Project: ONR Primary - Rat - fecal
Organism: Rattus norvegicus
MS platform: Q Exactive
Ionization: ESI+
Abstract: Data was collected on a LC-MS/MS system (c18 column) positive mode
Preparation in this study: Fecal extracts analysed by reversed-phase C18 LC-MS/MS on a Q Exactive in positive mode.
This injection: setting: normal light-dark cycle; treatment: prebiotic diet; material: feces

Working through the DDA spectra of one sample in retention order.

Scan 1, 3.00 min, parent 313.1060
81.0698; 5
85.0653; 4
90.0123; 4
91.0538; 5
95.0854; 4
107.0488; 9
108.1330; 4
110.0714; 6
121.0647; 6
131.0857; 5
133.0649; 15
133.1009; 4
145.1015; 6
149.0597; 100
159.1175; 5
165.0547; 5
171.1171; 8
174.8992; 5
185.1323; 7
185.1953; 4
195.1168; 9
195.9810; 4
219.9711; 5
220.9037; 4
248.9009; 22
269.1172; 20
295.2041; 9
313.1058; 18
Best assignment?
Ion formula C18H17O5+; adduct and structure open.
Annotated peaks: 81.0698 C6H9+; 85.0653 C5H9O+; 91.0538 C7H7+; 95.0854 C7H11+; 107.0488 C7H7O+; 121.0647 C8H9O+; 131.0857 C10H11+; 133.0649 C9H9O+; 133.1009 C10H13+; 145.1015 C11H13+; 149.0597 C9H9O2+; 165.0547 C9H9O3+; 195.1168 C15H15+; 269.1172 C17H17O3+ (CO2 lost); 313.1058 C18H17O5+ (precursor)

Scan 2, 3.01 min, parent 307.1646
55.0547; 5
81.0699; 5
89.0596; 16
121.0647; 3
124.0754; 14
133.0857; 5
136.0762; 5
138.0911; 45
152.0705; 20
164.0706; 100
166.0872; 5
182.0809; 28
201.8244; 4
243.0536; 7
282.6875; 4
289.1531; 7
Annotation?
Ion formula C16H23N2O4+; adduct and structure open.
Annotated peaks: 55.0547 C4H7+; 81.0699 C6H9+; 124.0754 C7H10NO+; 136.0762 C8H10NO+; 138.0911 C8H12NO+; 152.0705 C8H10NO2+; 164.0706 C9H10NO2+; 182.0809 C9H12NO3+

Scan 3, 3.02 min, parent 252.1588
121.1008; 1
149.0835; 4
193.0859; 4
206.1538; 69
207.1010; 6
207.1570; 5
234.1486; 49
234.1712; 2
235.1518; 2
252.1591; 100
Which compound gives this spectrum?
Likely formula C14H21NO3 ([M+H]+, ion C14H22NO3+).
Annotated peaks: 193.0859 C11H13O3+ (C3H9N lost); 206.1538 C13H20NO+ (CH2O2 lost); 207.1010 C12H15O3+ (C2H7N lost); 234.1486 C14H20NO2+ (H2O lost); 252.1591 C14H22NO3+ (precursor)
Chance of each structure for C14H21NO3 [M+H]+: CC(C)CC(NCCc1ccc(O)cc1)C(=O)O (0.10); 8-(5-hydroxy-6-methyl-2-pyridinyl)octanoic acid, Cc1nc(CCCCCCCC(=O)O)ccc1O (0.06); 2-[(2-hydroxy-2-phenylethyl)amino]-4-methylpentanoic acid, CC(C)CC(NCC(O)c1ccccc1)C(=O)O (0.05); none of these (0.79)
